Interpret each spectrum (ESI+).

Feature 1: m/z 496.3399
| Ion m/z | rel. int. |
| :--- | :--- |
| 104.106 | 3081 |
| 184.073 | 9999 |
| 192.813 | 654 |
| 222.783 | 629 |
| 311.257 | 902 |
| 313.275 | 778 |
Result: [M+H]+ of LPC 16:0, C24H50NO7P (rule-based lipid annotation). Elutes at 17.2 min.
Fragment ions: m/z 311.257 C19H35O3+ | m/z 184.073 C5H15NO4P+ | m/z 104.106 C5H14NO+

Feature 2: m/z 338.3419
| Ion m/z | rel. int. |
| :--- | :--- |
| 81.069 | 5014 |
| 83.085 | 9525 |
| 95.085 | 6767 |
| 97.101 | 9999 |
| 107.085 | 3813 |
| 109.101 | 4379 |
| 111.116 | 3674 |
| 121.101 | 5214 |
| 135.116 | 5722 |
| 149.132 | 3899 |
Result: Composition C22H44NO+; not identified further. Likely class: Fatty Acyls. Elutes at 17.2 min.
Fragment ions: m/z 149.132 C11H17+ | m/z 135.116 C10H15+ | m/z 121.101 C9H13+ | m/z 111.116 C8H15+ | m/z 109.101 C8H13+ | m/z 107.085 C8H11+ | m/z 97.101 C7H13+ | m/z 95.085 C7H11+ | m/z 83.085 C6H11+ | m/z 81.069 C6H9+

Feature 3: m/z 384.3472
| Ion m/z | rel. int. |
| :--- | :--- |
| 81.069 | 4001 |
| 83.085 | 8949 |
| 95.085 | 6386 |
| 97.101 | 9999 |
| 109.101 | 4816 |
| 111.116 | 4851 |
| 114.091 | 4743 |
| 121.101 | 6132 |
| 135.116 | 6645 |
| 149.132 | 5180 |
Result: Likely formula C23H45NO3 ([M+H]+, ion C23H46NO3+). Likely class: Fatty Acyls. Elutes at 17.2 min.
Fragment ions: m/z 149.132 C11H17+ | m/z 135.116 C10H15+ | m/z 121.101 C9H13+ | m/z 114.091 C6H12NO+ | m/z 111.116 C8H15+ | m/z 109.101 C8H13+ | m/z 97.101 C7H13+ | m/z 95.085 C7H11+ | m/z 83.085 C6H11+ | m/z 81.069 C6H9+
Ranked candidates for C23H45NO3 [M+H]+: 23-amino-23-oxotricosanoic acid, NC(=O)CCCCCCCCCCCCCCCCCCCCCC(=O)O 0.13 | none of these 0.87

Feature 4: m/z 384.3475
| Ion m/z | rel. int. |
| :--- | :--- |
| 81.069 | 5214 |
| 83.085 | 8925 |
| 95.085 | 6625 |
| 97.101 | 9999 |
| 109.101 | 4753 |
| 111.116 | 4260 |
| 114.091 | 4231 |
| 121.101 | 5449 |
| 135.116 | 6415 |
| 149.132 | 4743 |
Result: Likely formula C23H45NO3 ([M+H]+, ion C23H46NO3+). Likely class: Fatty Acyls. Elutes at 17.3 min.
Fragment ions: m/z 149.132 C11H17+ | m/z 135.116 C10H15+ | m/z 121.101 C9H13+ | m/z 114.091 C6H12NO+ | m/z 111.116 C8H15+ | m/z 109.101 C8H13+ | m/z 97.101 C7H13+ | m/z 95.085 C7H11+ | m/z 83.085 C6H11+ | m/z 81.069 C6H9+
Ranked candidates for C23H45NO3 [M+H]+: 23-amino-23-oxotricosanoic acid, NC(=O)CCCCCCCCCCCCCCCCCCCCCC(=O)O 0.13 | none of these 0.87

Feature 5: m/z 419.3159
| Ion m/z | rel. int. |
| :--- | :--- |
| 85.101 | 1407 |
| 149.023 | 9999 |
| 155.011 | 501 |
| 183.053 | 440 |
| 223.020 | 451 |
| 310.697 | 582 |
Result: Likely formula C26H42O4 ([M+H]+, ion C26H43O4+). Likely class: Benzene and substituted derivatives. Elutes at 17.3 min.
Fragment ions: m/z 149.023 C8H5O3+ | m/z 85.101 C6H13+
Ranked candidates for C26H42O4 [M+H]+: Diisononyl phthalate, CC(C)CCCCCCOC(=O)c1ccccc1C(=O)OCCCCCCC(C)C 0.30 | Dinonyl phthalate, CCCCCCCCCOC(=O)c1ccccc1C(=O)OCCCCCCCCC 0.05 | Octyl decyl phthalate, CCCCCCCCCCOC(=O)c1ccccc1C(=O)OCCCCCCCC 0.04 | none of these 0.61

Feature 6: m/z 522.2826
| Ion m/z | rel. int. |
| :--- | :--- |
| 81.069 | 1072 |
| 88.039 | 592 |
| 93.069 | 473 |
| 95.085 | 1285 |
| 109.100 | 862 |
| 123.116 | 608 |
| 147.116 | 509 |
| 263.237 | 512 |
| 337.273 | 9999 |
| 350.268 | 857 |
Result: Composition C24H45NO9P+; not identified further. Likely class: Glycerophospholipids. Elutes at 17.4 min.
Fragment ions: m/z 350.268 C21H36NO3+ | m/z 337.273 C21H37O3+ | m/z 263.237 C18H31O+ | m/z 147.116 C11H15+ | m/z 123.116 C9H15+ | m/z 109.100 C8H13+ | m/z 95.085 C7H11+ | m/z 93.069 C7H9+ | m/z 88.039 C3H6NO2+ | m/z 81.069 C6H9+

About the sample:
Source: Sorghum bicolor
Acquired on: Orbitrap Fusion
Preparation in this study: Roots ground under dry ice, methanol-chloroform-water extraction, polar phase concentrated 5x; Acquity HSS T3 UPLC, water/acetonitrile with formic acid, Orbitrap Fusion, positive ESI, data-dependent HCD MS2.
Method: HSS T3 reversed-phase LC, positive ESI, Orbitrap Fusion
Strain: accession PI56
Material: root
Data set: Sorghum Root Metabolomics
Accession: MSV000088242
